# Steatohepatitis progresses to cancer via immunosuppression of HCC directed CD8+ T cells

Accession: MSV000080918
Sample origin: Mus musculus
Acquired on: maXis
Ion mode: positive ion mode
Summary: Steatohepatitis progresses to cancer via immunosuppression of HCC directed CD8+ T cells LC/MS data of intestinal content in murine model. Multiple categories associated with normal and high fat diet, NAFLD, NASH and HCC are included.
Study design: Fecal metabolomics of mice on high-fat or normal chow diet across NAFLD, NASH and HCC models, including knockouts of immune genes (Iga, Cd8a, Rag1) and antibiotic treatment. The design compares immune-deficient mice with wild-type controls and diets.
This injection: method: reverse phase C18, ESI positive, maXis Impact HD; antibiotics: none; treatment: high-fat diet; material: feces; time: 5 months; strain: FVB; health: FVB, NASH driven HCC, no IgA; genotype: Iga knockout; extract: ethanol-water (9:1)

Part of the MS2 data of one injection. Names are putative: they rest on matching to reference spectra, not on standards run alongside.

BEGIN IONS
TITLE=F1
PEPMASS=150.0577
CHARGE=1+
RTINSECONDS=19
102.0554 74 C4H8NO2+ loss of CH4S
104.0533 489 C4H10NS+ loss of CH2O2
133.0318 495 C5H9O2S+ loss of NH3
134.0337 25
150.0576 999 precursor
END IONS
Best structure, with high confidence: Methionine, CSCCC(N)C(=O)O (C5H11NO2S, [M+H]+).
Structure candidates for C5H11NO2S [M+H]+, most likely first: 91% Methionine, CSCCC(N)C(=O)O; 9% something else

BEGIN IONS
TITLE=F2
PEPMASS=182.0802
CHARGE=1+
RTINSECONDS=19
119.0498 157 C8H7O+ loss of CH5NO2
123.0432 298 C7H7O2+ loss of C2H5NO
136.0749 999 C8H10NO+ loss of CH2O2
137.0784 77
147.0444 121 C9H7O2+ loss of H2O + NH3
165.0538 823 C9H9O3+ loss of NH3
166.0577 67
182.0802 968 precursor
END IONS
C9H11NO3, seen as [M+H]+. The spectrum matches Tyrosine, NC(Cc1ccc(O)cc1)C(=O)O (MSI level 2).

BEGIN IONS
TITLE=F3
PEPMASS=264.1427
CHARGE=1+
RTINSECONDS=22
86.0980 152
132.1018 999 C6H14NO2+ loss of C5H8O4
133.1045 102
182.1163 46 C10H16NO2+ loss of CH6O4
200.1272 275 C10H18NO3+ loss of CH2O2 + H2O
218.1378 61 C10H20NO4+ loss of CH2O2
228.1236 159 C11H18NO4+ loss of 2 H2O
246.1327 534 C11H20NO5+ loss of H2O
247.1369 49
264.1443 191 precursor
END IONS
C11H22NO6+; most likely C11H21NO6 as [M+H]+. No structure assigned.
Structure candidates for C11H21NO6 [M+H]+, most likely first: 19% CC(C)CC(NCC(=O)C(O)C(O)CO)C(=O)O; 11% CC(C)CC(NCC1(O)OCC(O)C1O)C(=O)O (in silico); 4% CCC(C)C(NCC(=O)C(O)C(O)CO)C(=O)O; 66% something else

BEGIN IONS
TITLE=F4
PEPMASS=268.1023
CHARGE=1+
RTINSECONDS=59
110.0711 48 C5H8N3+ loss of C5H6N2O4
120.0768 61 C3H10N3O2+ loss of C7H4N2O2
136.0610 108 C5H6N5+ loss of C5H8O4
152.0554 999 C5H6N5O+ loss of C5H8O3
153.0383 69
153.0604 85
159.0732 45
166.0858 49
182.0801 54
194.0681 40
END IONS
C10H14N5O4+; most likely C10H13N5O4 as [M+H]+. No structure assigned.
Structure candidates for C10H13N5O4 [M+H]+, most likely first: 16% 2'-Deoxyguanosine, N=c1nc(O)c2ncn(C3CC(O)C(CO)O3)c2[nH]1; 12% Nc1nc(=O)c2ncn(C3OC(CO)CC3O)c2[nH]1; 5% Nc1nc2c(ncn2CC2OCC(CO)O2)c(=O)[nH]1; 3% 2-amino-9-(4,5-dihydroxyoxan-2-yl)-1H-purin-6-one, Nc1nc2c(ncn2C2CC(O)C(O)CO2)c(=O)[nH]1; 64% something else

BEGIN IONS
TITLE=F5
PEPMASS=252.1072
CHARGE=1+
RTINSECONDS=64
117.0533 98
119.0360 46
136.0604 963 C5H6N5+ loss of C5H8O3
137.0448 999 C5H5N4O+ loss of C5H9NO2
138.0501 99
187.0781 61
205.0921 65
252.1061 345 precursor
END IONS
C10H14N5O3+; most likely C10H13N5O3 as [M+H]+. No structure assigned.
Structure candidates for C10H13N5O3 [M+H]+, most likely first: 30% cordycepin, Nc1ncnc2c1ncn2C1OC(CO)CC1O; 7% 5'-deoxyadenosine, CC1OC(n2cnc3c(N)ncnc32)C(O)C1O; 5% Deoxyadenosine, Nc1ncnc2c1ncn2C1CC(O)C(CO)O1; 58% something else
